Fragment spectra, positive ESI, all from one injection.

{"title": "S1", "precursor": 283.2641, "charge_state": "1+", "Mz": [265.2534, 247.2434, 97.1028, 248.2446, 109.1026, 153.1298, 195.1750, 121.1008, 199.1722, 139.1109, 149.1331, 157.1235, 181.1570, 167.1458, 213.1837, 209.1898, 191.1628, 141.1613, 97.0648, 266.2642, 125.0942, 155.1429], "abundance": [100, 52, 33, 27, 27, 21, 21, 19, 19, 18, 18, 18, 15, 14, 14, 14, 13, 13, 13, 12, 11, 11], "label": ["C18H33O+", "C18H31+", "C7H13+", "", "C8H13+", "", "C13H23O+", "C9H13+", "", "C9H15O+", "C11H17+", "C9H17O2+", "C12H21O+", "", "C13H25O2+", "C14H25O+", "", "", "C6H9O+", "", "", "C10H19O+"]}
The ion is C18H35O2+. Estimated probability 0.99. Retention time: 7.7 min.

{"title": "S2", "precursor": 165.1134, "charge_state": "1+", "Mz": [165.1125, 148.0864, 124.0849, 123.0792, 83.0630], "abundance": [100, 17, 17, 15, 12], "label": ["C8H13N4+ (precursor)", "C8H10N3+", "", "", ""]}
The ion is C8H13N4+. Estimated probability 0.93. Retention time: 9.9 min.

{"title": "S3", "precursor": 300.2032, "charge_state": "1+", "Mz": [283.1763, 133.0852, 284.1782, 177.1134, 89.0583], "abundance": [100, 16, 13, 8, 4], "label": ["C12H27O7+", "C6H13O3+", "", "", "C4H9O2+"]}
Best structure, with high confidence: Hexaethylene glycol, OCCOCCOCCOCCOCCOCCO (C12H26O7, [M+NH4]+). Likely class: Organooxygen compounds. Estimated probability 0.96. Retention time: 2.1 min.
Structure candidates for C12H26O7 [M+NH4]+, most likely first: Hexaethylene glycol, OCCOCCOCCOCCOCCOCCO: 0.96 | not listed: 0.04

{"title": "S4", "precursor": 364.1668, "charge_state": "1+", "Mz": [320.1791, 364.1658, 278.1304, 231.0912, 279.1364, 266.8606, 147.0266, 263.1020, 304.1432, 320.8904, 288.1193, 310.8424, 327.1015, 256.2050, 318.1679, 267.8586, 261.0976, 347.2345, 264.1461, 273.1041, 305.1764, 233.0697], "abundance": [100, 69, 36, 17, 17, 13, 13, 13, 12, 12, 11, 11, 11, 10, 8, 8, 8, 8, 7, 7, 7, 7], "label": ["C20H22N3O+", "C21H22N3O3+ (precursor)", "C17H16N3O+", "C16H11N2+", "", "", "", "", "C19H18N3O+", "", "", "", "", "", "", "", "", "", "", "C18H13N2O+", "", "C15H9N2O+"]}
Best structure, with high confidence: Ozenoxacin, CNc1ncc(-c2ccc3c(=O)c(C(=O)O)cn(C4CC4)c3c2C)cc1C (C21H21N3O3, [M+H]+). Likely class: Quinolines and derivatives. Estimated probability 1.00. Retention time: 4.0 min.
Structure candidates for C21H21N3O3 [M+H]+, most likely first: Ozenoxacin, CNc1ncc(-c2ccc3c(=O)c(C(=O)O)cn(C4CC4)c3c2C)cc1C: 1.00 | not listed: 0.00

{"title": "S5", "precursor": 343.2973, "charge_state": "1+", "Mz": [240.2324, 343.2952, 241.2356], "abundance": [100, 22, 20], "label": ["C15H30NO+", "C19H39N2O3+ (precursor)", ""]}
The ion is C19H39N2O3+. Likely class: Carboxylic acids and derivatives. Estimated probability 1.00. Retention time: 4.7 min.

{"title": "S6", "precursor": 357.3007, "charge_state": "1+", "Mz": [265.2516, 339.2901, 247.2434, 357.2955, 97.1007, 340.2928, 248.2492, 151.1480, 283.2641, 95.0883, 164.0923, 266.2646, 337.2033, 308.2110, 283.1638, 121.1012, 118.0829, 121.1189, 332.2998, 81.0714, 139.1121, 136.1245], "abundance": [100, 95, 44, 25, 18, 16, 14, 12, 12, 11, 10, 9, 9, 8, 8, 8, 7, 7, 7, 6, 6, 6], "label": ["C18H33O+", "C21H39O3+", "C18H31+", "", "C7H13+", "", "", "C11H19+", "C18H35O2+", "", "", "", "", "", "", "C9H13+", "", "", "", "C6H9+", "C9H15O+", ""]}
[M+H]+ of C21H40O4. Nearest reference: MG 18:1; the fit is partial. Compound class: monoacylglycerol. Retention time: 7.4 min.

{"title": "S7", "precursor": 364.1667, "charge_state": "1+", "Mz": [320.1754, 364.1645, 278.1265, 276.1165, 321.1775, 279.1309, 262.1111, 280.1540, 277.1191, 342.3879, 240.8835, 320.8908, 197.9265, 263.1075, 152.0583, 292.1422, 236.1019, 300.8873, 347.8821, 292.8900, 234.1083, 292.1825], "abundance": [100, 87, 30, 15, 13, 10, 9, 8, 8, 6, 6, 6, 5, 5, 5, 5, 4, 4, 4, 4, 4, 4], "label": ["C20H22N3O+", "C21H22N3O3+ (precursor)", "C17H16N3O+", "C17H14N3O+", "", "", "", "", "", "", "", "", "", "C18H15O2+", "", "C18H18N3O+", "C11H14N3O3+", "", "", "", "", "C19H22N3+"]}
Best structure, with high confidence: Ozenoxacin, CNc1ncc(-c2ccc3c(=O)c(C(=O)O)cn(C4CC4)c3c2C)cc1C (C21H21N3O3, [M+H]+). Likely class: Quinolines and derivatives. Estimated probability 1.00. Retention time: 3.6 min.
Structure candidates for C21H21N3O3 [M+H]+, most likely first: Ozenoxacin, CNc1ncc(-c2ccc3c(=O)c(C(=O)O)cn(C4CC4)c3c2C)cc1C: 1.00 | not listed: 0.00

{"title": "S8", "precursor": 311.0825, "charge_state": "1+", "Mz": [311.0813, 156.0765, 156.0109, 245.1021, 108.0460, 218.0202, 158.0047, 92.0525, 230.0811, 93.0572, 246.1027, 291.8922, 237.0365, 294.9143, 173.0597, 236.0390, 232.0921, 279.9256, 302.9777, 276.9149, 300.9015, 233.8996], "abundance": [100, 20, 12, 5, 4, 3, 2, 2, 2, 1, 1, 1, 1, 1, 1, 1, 1, 1, 1, 1, 1, 1], "label": ["C12H15N4O4S+ (precursor)", "C6H10N3O2+", "C6H6NO2S+", "C12H13N4O2+", "", "", "", "C3H10NS+", "", "", "", "", "", "", "", "C11H10NO3S+", "", "", "", "", "", ""]}
Formula C12H14N4O4S, ion [M+H]+. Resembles Sulfadimethoxine (COc1cc(NS(=O)(=O)c2ccc(N)cc2)nc(OC)n1) but not peak for peak; possibly an isomer. The isomer Sulfadoxine (COc1ncnc(NS(=O)(=O)c2ccc(N)cc2)c1OC) fits about as well. Compound class: Benzene and substituted derivatives. Retention time: 3.5 min.

{"title": "S9", "precursor": 281.2484, "charge_state": "1+", "Mz": [263.2364, 161.1304, 245.2274, 264.2342, 111.1153, 225.1855, 193.1593, 165.1283, 185.1545, 97.0667, 112.1210, 211.9591, 196.9092, 151.1107, 257.1677, 97.0985, 246.2352, 155.1026, 165.1599, 83.0802, 185.0723, 123.1156], "abundance": [100, 42, 39, 33, 29, 29, 27, 25, 23, 20, 19, 19, 18, 17, 17, 17, 17, 17, 16, 16, 15, 15], "label": ["C18H31O+", "", "C18H29+", "", "C8H15+", "C14H25O2+", "C13H21O+", "C11H17O+", "C11H21O2+", "C6H9O+", "", "", "", "C10H15O+", "", "", "", "", "", "", "", "C9H15+"]}
The ion is C18H33O2+. Estimated probability 0.99. Retention time: 7.3 min.

{"title": "S10", "precursor": 255.2331, "charge_state": "1+", "Mz": [237.2202, 219.2104, 255.2329, 139.1137, 238.2236, 121.1088, 97.1000, 135.1206, 115.0736, 185.1501, 85.1043, 95.0880, 167.1492, 235.9472, 220.2105, 199.1689, 113.1305, 163.1436, 164.1640, 113.0957, 210.9171, 125.0972], "abundance": [100, 70, 32, 32, 29, 22, 20, 19, 18, 18, 17, 13, 13, 13, 13, 12, 12, 12, 12, 12, 12, 11], "label": ["C16H29O+", "C16H27+", "C16H31O2+ (precursor)", "C9H15O+", "", "", "C7H13+", "", "C6H11O2+", "", "", "", "", "", "", "C12H23O2+", "", "", "", "C7H13O+", "", "C8H13O+"]}
The ion is C16H31O2+. Likely class: Lactones. Estimated probability 0.97. Retention time: 6.1 min.
Structure candidates for C16H30O2 [M+H]+, most likely first: 5-Dodecyldihydro-2(3H)-furanone, CCCCCCCCCCCCC1CCC(=O)O1: 0.13 | 5-hexadecanolide, CCCCCCCCCCCC1CCCC(=O)O1: 0.11 | not listed: 0.76

{"title": "S11", "precursor": 255.2327, "charge_state": "1+", "Mz": [219.2115, 237.2211, 255.2330, 238.2247, 139.1124, 149.1310, 135.1179, 125.0963, 97.1011, 167.1441, 171.1394, 95.0848, 163.1498, 153.1282, 123.1167, 181.1620, 231.0936, 109.1016, 85.1015, 195.2150, 185.1544, 129.0936], "abundance": [100, 99, 42, 28, 27, 23, 18, 18, 16, 15, 15, 14, 14, 12, 12, 12, 11, 11, 10, 10, 10, 10], "label": ["C16H27+", "C16H29O+", "C16H31O2+ (precursor)", "", "C9H15O+", "", "C10H15+", "C8H13O+", "C7H13+", "C11H19O+", "C10H19O2+", "C7H11+", "", "C10H17O+", "C9H15+", "", "", "C8H13+", "C6H13+", "", "C11H21O2+", ""]}
The ion is C16H31O2+. Estimated probability 1.00. Retention time: 7.2 min.

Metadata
Organism or sample type: Homo sapiens
Acquired on: maXis
Material: facial skin swab
Extract: ethanol-water 1:1
Method: C18 reverse phase, ESI positive, maXis
Clinical group: healthy
Dataset: Shiseido skin samples
Repository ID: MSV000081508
